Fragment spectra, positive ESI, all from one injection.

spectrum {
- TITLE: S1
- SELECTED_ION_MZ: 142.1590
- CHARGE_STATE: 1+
57.0707/2 = C4H9+ loss of C5H11N
58.0659/9 = C3H8N+ loss of C6H12
67.0549/2 = C5H7+ loss of C4H13N
68.0502/3
69.0706/26 = C5H9+ loss of C4H11N
70.0657/2 = C4H8N+ loss of C5H12
71.0609/1
72.0449/1
81.0453/1
82.0657/1
82.9897/1
83.0734/1
83.0861/6 = C6H11+ loss of C3H9N
84.0813/18 = C5H10N+ loss of C4H10
85.0654/2
95.0605/1
96.0812/7
97.0765/1
98.0968/4 = C6H12N+ loss of C3H8
99.0810/2
100.0761/2
110.0602/2
123.0552/1
125.1325/7 = C9H17+ loss of NH3
126.0914/5
142.1589/100 = precursor
}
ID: Composition C9H20N+; not identified further. Confidence 1.00. RT = 1.7 min

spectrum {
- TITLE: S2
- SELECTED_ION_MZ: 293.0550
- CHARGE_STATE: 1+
58.0659/11
71.0498/22 = C4H7O+
78.9950/4
80.9483/3
83.0497/24 = C5H7O+
97.0053/100 = CH6O3P+
101.0601/15 = C5H9O2+
114.0664/8
117.0101/9
119.0703/18 = C5H11O3+
124.1119/13
137.0462/3
140.1429/6
147.0201/4
149.0360/9 = C5H10O3P+
156.1386/5
160.1119/3
165.0312/6 = C5H10O4P+
167.0467/10 = C5H12O4P+
168.0771/3
197.0572/34 = C6H14O5P+ loss of CH5O3P
215.0674/42
229.0021/3
243.0179/11
261.0288/2
293.0537/4 = precursor
}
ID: Likely formula C7H18O8P2 ([M+H]+, ion C7H19O8P2+). Class: Organic phosphonic acids and derivatives. Confidence 0.94. RT = 1.7 min.
Ranked candidates for C7H18O8P2 [M+H]+: CP(=O)(O)OCC(CO)(CO)COP(C)(=O)O, p=46%; other, p=54%

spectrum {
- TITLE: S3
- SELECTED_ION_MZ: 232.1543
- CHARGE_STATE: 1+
58.0659/19 = C3H8N+
60.0816/9 = C3H10N+
70.0657/3
74.0606/2
85.0289/100 = C4H5O2+
99.0444/7 = C5H7O2+
99.0924/2
128.0706/6 = C6H10NO2+
140.1431/4 = C9H18N+ loss of C2H4O4
144.1018/2
158.0809/4 = C7H12NO3+ loss of C4H10O
173.0807/16 = C8H13O4+ loss of C3H9N
174.0755/4
232.1536/40 = precursor
}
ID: Fragments are those of a acylcarnitine. Mass fits CAR 4:0, C11H21NO4, as [M+H]+. RT = 1.7 min

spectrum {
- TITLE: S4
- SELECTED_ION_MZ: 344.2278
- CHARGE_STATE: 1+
58.0659/5
87.0445/4 = C4H7O2+
89.0603/100 = C4H9O2+
118.9871/2
133.0860/47 = C6H13O3+
134.0896/2
140.1435/4
177.1117/12 = C8H17O4+
221.1382/2
226.0833/4
237.0496/29
238.0535/12
301.0212/20
302.0249/7
327.2011/67
328.2041/4
}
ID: heptaethylene glycol, OCCOCCOCCOCCOCCOCCOCCO; C14H30O8, [M+NH4]+. No standard was run. Class: Organooxygen compounds. Confidence 0.92. RT = 1.7 min.
Ranked candidates for C14H30O8 [M+NH4]+: heptaethylene glycol, OCCOCCOCCOCCOCCOCCOCCO, p=92%; other, p=8%

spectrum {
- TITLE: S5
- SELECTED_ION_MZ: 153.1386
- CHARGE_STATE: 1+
58.0658/1 = C3H8N+ loss of C6H9N
67.0549/1 = C5H7+ loss of C4H10N2
68.0500/1 = C4H6N+ loss of C5H11N
70.0657/1 = C4H8N+ loss of C5H9N
72.9074/1
78.9463/1
79.0548/1 = C6H7+ loss of C3H10N2
81.0704/1 = C6H9+ loss of C3H8N2
84.0814/1 = C5H10N+ loss of C4H7N
86.0605/1
92.9323/1
93.0703/1 = C7H9+ loss of C2H8N2
95.0608/6 = C5H7N2+ loss of C4H10
96.0813/1 = C6H10N+ loss of C3H7N
97.0767/1 = C5H9N2+ loss of C4H8
98.0968/5 = C6H12N+ loss of C3H5N
108.0814/1 = C7H10N+ loss of C2H7N
109.0763/1 = C6H9N2+ loss of C3H8
109.1013/1 = C8H13+ loss of CH4N2
110.0967/1 = C7H12N+ loss of C2H5N
111.0805/2
111.0919/5 = C6H11N2+ loss of C3H6
112.0506/1
112.0757/1
112.0873/2
112.0954/1
116.9681/1
122.0963/1 = C8H12N+ loss of CH5N
124.0996/3
135.0802/1
136.0392/1
136.0477/4
136.0868/1
153.1385/100 = precursor
}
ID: Composition C9H17N2+; not identified further. Confidence 0.97. RT = 1.7 min

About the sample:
Source: Homo sapiens
Instrument: Q-Exactive MS
Study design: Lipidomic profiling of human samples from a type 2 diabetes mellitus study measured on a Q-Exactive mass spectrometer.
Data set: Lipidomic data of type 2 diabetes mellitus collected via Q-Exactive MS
